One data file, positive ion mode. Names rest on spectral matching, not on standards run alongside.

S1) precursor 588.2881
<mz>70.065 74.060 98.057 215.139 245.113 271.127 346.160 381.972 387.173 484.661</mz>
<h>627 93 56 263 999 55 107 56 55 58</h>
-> C25H42N5O11+; most likely C25H41N5O11 as [M+H]+. No structure assigned. Likely class: Polypeptides. Elutes at 84 s.
Annotated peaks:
  m/z 346.160 C14H24N3O7+
  m/z 245.113 C10H17N2O5+
  m/z 215.139 C10H19N2O3+
  m/z 74.060 C3H8NO+
  m/z 70.065 C4H8N+
Structure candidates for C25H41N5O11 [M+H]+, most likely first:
  CCC(C)C(NC(=O)C(N)CCC(=O)O)C(=O)NC(C(=O)N1CCCC1C(=O)NC(CCC(=O)O)C(=O)O)C(C)O (in silico) (14%)
  CC(C)CC(NC(=O)C(N)CCC(=O)O)C(=O)NC(C(=O)N1CCCC1C(=O)NC(CCC(=O)O)C(=O)O)C(C)O (in silico) (4%)
  none of these (82%)

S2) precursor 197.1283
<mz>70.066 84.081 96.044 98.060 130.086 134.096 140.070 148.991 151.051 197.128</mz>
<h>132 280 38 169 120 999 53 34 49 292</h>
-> Ion formula C10H17N2O2+; adduct and structure open. Elutes at 89 s.
Annotated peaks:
  m/z 197.128 C10H17N2O2+ precursor
  m/z 140.070 C7H10NO2+
  m/z 134.096 C9H12N+
  m/z 130.086 C6H12NO2+
  m/z 98.060 C5H8NO+
  m/z 84.081 C5H10N+
  m/z 70.066 C4H8N+

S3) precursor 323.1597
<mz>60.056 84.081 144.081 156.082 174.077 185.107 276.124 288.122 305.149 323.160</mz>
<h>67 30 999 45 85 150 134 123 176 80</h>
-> C16H23N2O5+; most likely C16H22N2O5 as [M+H]+. No structure assigned. Elutes at 78 s.
Annotated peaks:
  m/z 323.160 C16H23N2O5+ precursor
  m/z 305.149 C16H21N2O4+
  m/z 288.122 C16H18NO4+
  m/z 276.124 C15H18NO4+
  m/z 185.107 C12H13N2+
  m/z 174.077 C7H12NO4+
  m/z 156.082 C11H10N+
  m/z 144.081 C10H10N+
Structure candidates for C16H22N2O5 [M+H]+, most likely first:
  OCC1OC(O)C(NCCc2c[nH]c3ccccc23)C(O)C1O (in silico) (7%)
  NCCc1cn(C2OC(CO)C(O)C(O)C2O)c2ccccc12 (6%)
  OCC1OC(NCCc2c[nH]c3ccccc23)C(O)C(O)C1O (in silico) (3%)
  none of these (84%)

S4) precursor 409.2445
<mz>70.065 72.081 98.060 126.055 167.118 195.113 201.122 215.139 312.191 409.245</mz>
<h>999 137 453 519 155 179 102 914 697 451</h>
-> C20H33N4O5+; most likely C20H32N4O5 as [M+H]+. No structure assigned. Likely class: Polypeptides. Elutes at 83 s.
Annotated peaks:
  m/z 409.245 C20H33N4O5+ precursor
  m/z 312.191 C15H26N3O4+
  m/z 215.139 C10H19N2O3+
  m/z 195.113 C10H15N2O2+
  m/z 167.118 C9H15N2O+
  m/z 126.055 C6H8NO2+
  m/z 98.060 C5H8NO+
  m/z 72.081 C4H10N+
  m/z 70.065 C4H8N+
Structure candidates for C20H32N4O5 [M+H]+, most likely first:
  CC(C)C(NC(=O)C1CCCN1C(=O)C1CCCN1C(=O)C1CCCN1)C(=O)O (in silico) (22%)
  none of these (78%)

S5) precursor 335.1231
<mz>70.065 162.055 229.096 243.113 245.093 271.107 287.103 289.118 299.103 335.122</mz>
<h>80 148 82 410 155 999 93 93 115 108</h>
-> Ion formula C16H19N2O6+; adduct and structure open. Elutes at 88 s.
Annotated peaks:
  m/z 335.122 C16H19N2O6+ precursor
  m/z 299.103 C16H15N2O4+
  m/z 289.118 C15H17N2O4+
  m/z 287.103 C15H15N2O4+
  m/z 271.107 C15H15N2O3+
  m/z 245.093 C13H13N2O3+
  m/z 243.113 C14H15N2O2+
  m/z 229.096 C13H13N2O2+
  m/z 162.055 C9H8NO2+
  m/z 70.065 C4H8N+

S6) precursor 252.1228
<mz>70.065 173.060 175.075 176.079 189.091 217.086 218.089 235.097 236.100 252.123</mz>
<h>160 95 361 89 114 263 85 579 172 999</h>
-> Ion formula C13H18NO4+; adduct and structure open. Elutes at 80 s.
Annotated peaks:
  m/z 252.123 C13H18NO4+ precursor
  m/z 235.097 C13H15O4+
  m/z 217.086 C13H13O3+
  m/z 189.091 C12H13O2+
  m/z 175.075 C11H11O2+
  m/z 173.060 C11H9O2+
  m/z 70.065 C4H8N+

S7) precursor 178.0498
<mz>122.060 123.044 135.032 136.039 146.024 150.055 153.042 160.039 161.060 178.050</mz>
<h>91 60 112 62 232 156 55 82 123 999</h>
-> Ion formula C9H8NO3+; adduct and structure open. Elutes at 87 s.
Annotated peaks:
  m/z 178.050 C9H8NO3+ precursor
  m/z 160.039 C9H6NO2+
  m/z 153.042 C7H7NO3+•
  m/z 150.055 C8H8NO2+
  m/z 136.039 C7H6NO2+
  m/z 135.032 C7H5NO2+•
  m/z 123.044 C7H7O2+
  m/z 122.060 C7H8NO+

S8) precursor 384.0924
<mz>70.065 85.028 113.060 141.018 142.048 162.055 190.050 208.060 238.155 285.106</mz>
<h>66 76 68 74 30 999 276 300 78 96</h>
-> C16H18NO10+; most likely C16H17NO10 as [M+H]+. No structure assigned. Likely class: Organooxygen compounds. Elutes at 75 s.
Annotated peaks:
  m/z 208.060 C10H10NO4+
  m/z 190.050 C10H8NO3+
  m/z 162.055 C9H8NO2+
  m/z 141.018 C6H5O4+
  m/z 113.060 C6H9O2+
  m/z 85.028 C4H5O2+
  m/z 70.065 C4H8N+

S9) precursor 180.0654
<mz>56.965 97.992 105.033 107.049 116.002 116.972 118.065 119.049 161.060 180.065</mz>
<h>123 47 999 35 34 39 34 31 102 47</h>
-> Ion formula C9H10NO3+; adduct and structure open. Elutes at 90 s.
Annotated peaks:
  m/z 180.065 C9H10NO3+ precursor
  m/z 105.033 C7H5O+

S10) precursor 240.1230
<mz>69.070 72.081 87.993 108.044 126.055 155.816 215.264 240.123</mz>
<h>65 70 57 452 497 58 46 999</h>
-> Ion formula C12H18NO4+; adduct and structure open. Elutes at 81 s.
Annotated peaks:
  m/z 240.123 C12H18NO4+ precursor
  m/z 126.055 C6H8NO2+
  m/z 108.044 C6H6NO+
  m/z 72.081 C4H10N+
  m/z 69.070 C5H9+

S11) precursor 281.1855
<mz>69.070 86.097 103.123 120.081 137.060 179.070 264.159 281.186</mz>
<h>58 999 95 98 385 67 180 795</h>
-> C15H25N2O3+; most likely C15H24N2O3 as [M+H]+. No structure assigned. Likely class: Phenols. Elutes at 76 s.
Annotated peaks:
  m/z 281.186 C15H25N2O3+ precursor
  m/z 264.159 C15H22NO3+
  m/z 179.070 C10H11O3+
  m/z 137.060 C8H9O2+
  m/z 120.081 C8H10N+
  m/z 103.123 C5H15N2+
  m/z 86.097 C5H12N+
  m/z 69.070 C5H9+
Structure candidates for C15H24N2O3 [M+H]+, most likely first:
  COc1cc(CCC(=O)NCCCCCN)ccc1O (in silico) (21%)
  none of these (79%)

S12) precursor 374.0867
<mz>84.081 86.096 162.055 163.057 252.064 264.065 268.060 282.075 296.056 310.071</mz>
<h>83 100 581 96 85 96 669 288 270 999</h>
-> Tentative composition C18H16NO8+. Elutes at 78 s.
Annotated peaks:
  m/z 310.071 C17H12NO5+
  m/z 296.056 C16H10NO5+
  m/z 282.075 C16H12NO4+
  m/z 268.060 C15H10NO4+
  m/z 264.065 C16H10NO3+
  m/z 252.064 C15H10NO3+
  m/z 162.055 C9H8NO2+

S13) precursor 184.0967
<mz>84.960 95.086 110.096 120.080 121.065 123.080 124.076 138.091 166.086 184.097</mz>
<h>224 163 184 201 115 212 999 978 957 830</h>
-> Ion formula C9H14NO3+; adduct and structure open. Elutes at 90 s.
Annotated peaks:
  m/z 184.097 C9H14NO3+ precursor
  m/z 166.086 C9H12NO2+
  m/z 138.091 C8H12NO+
  m/z 124.076 C7H10NO+
  m/z 123.080 C8H11O+
  m/z 121.065 C8H9O+
  m/z 120.080 C8H10N+
  m/z 110.096 C7H12N+
  m/z 95.086 C7H11+

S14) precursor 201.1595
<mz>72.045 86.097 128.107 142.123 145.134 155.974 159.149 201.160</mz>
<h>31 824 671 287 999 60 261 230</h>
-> [M+H]+ of C10H20N2O2; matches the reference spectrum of CCC(=O)NCCCCCNC(C)=O. Elutes at 81 s.
Annotated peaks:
  m/z 201.160 C10H21N2O2+ precursor
  m/z 159.149 C8H19N2O+
  m/z 145.134 C7H17N2O+
  m/z 142.123 C8H16NO+
  m/z 128.107 C7H14NO+
  m/z 86.097 C5H12N+
  m/z 72.045 C3H6NO+

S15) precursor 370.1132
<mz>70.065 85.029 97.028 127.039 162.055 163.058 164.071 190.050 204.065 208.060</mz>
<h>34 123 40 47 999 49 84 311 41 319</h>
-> Ion formula C16H20NO9+; adduct and structure open. Elutes at 76 s.
Annotated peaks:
  m/z 208.060 C10H10NO4+
  m/z 204.065 C11H10NO3+
  m/z 190.050 C10H8NO3+
  m/z 164.071 C9H10NO2+
  m/z 162.055 C9H8NO2+
  m/z 127.039 C6H7O3+
  m/z 85.029 C4H5O2+

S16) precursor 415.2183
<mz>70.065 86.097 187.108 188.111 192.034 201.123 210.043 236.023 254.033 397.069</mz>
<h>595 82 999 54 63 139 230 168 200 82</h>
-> C18H31N4O7+; most likely C18H30N4O7 as [M+H]+. No structure assigned. Likely class: Polypeptides. Elutes at 93 s.
Annotated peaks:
  m/z 201.123 C9H17N2O3+
  m/z 187.108 C8H15N2O3+
  m/z 86.097 C5H12N+
  m/z 70.065 C4H8N+

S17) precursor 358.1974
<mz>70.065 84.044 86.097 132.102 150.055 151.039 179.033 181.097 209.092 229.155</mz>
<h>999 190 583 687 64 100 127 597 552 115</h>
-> C16H28N3O6+; most likely C16H27N3O6 as [M+H]+. No structure assigned. Elutes at 83 s.
Annotated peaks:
  m/z 229.155 C11H21N2O3+
  m/z 209.092 C10H13N2O3+
  m/z 181.097 C9H13N2O2+
  m/z 179.033 C9H7O4+
  m/z 151.039 C8H7O3+
  m/z 150.055 C8H8NO2+
  m/z 132.102 C6H14NO2+
  m/z 86.097 C5H12N+
  m/z 84.044 C4H6NO+
  m/z 70.065 C4H8N+
Structure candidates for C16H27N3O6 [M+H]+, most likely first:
  Glu-Pro-Ile, CCC(C)C(NC(=O)C1CCCN1C(=O)C(N)CCC(=O)O)C(=O)O (15%)
  Glu-Pro-Leu, CC(C)CC(NC(=O)C1CCCN1C(=O)C(N)CCC(=O)O)C(=O)O (8%)
  Glu-Ile-Pro, CCC(C)C(NC(=O)C(N)CCC(=O)O)C(=O)N1CCCC1C(=O)O (6%)
  none of these (71%)

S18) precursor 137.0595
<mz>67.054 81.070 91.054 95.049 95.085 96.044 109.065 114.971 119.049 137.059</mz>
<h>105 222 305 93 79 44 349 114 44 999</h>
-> C8H9O2+; most likely C8H8O2 as [M+H]+. No structure assigned. Elutes at 92 s.
Annotated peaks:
  m/z 137.059 C8H9O2+ precursor
  m/z 119.049 C8H7O+
  m/z 109.065 C7H9O+
  m/z 95.049 C6H7O+
  m/z 91.054 C7H7+
  m/z 81.070 C6H9+
  m/z 67.054 C5H7+
Structure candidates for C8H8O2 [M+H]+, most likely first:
  4-ethylcyclohexa-3,5-diene-1,2-dione, CCC1=CC(=O)C(=O)C=C1 (5%)
  3-ethylcyclohexa-3,5-diene-1,2-dione, CCC1=CC=CC(=O)C1=O (5%)
  2,6-Dimethylbenzoquinone, CC1=CC(=O)C=C(C)C1=O (4%)
  none of these (86%)

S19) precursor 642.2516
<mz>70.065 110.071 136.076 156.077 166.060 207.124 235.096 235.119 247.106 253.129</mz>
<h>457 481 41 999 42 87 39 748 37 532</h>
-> Ion formula C29H36N7O10+; adduct and structure open. Elutes at 78 s.
Annotated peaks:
  m/z 253.129 C11H17N4O3+
  m/z 235.119 C11H15N4O2+
  m/z 207.124 C10H15N4O+
  m/z 166.060 C7H8N3O2+
  m/z 156.077 C6H10N3O2+
  m/z 136.076 C8H10NO+
  m/z 110.071 C5H8N3+
  m/z 70.065 C4H8N+

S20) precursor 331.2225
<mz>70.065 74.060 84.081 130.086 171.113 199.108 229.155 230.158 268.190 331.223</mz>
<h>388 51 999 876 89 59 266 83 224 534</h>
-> C16H31N2O5+; most likely C16H30N2O5 as [M+H]+. No structure assigned. Likely class: Carboxylic acids and derivatives. Elutes at 83 s.
Annotated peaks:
  m/z 331.223 C16H31N2O5+ precursor
  m/z 268.190 C15H26NO3+
  m/z 229.155 C11H21N2O3+
  m/z 199.108 C9H15N2O3+
  m/z 171.113 C8H15N2O2+
  m/z 130.086 C6H12NO2+
  m/z 84.081 C5H10N+
  m/z 74.060 C3H8NO+
  m/z 70.065 C4H8N+

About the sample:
Source: Homo sapiens
Instrument: Q Exactive
Preparation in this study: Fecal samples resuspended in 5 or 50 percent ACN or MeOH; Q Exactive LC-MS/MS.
Extract: 5% acetonitrile
Material: feces
Title: Fecal characterization test dataset
Tags: feces
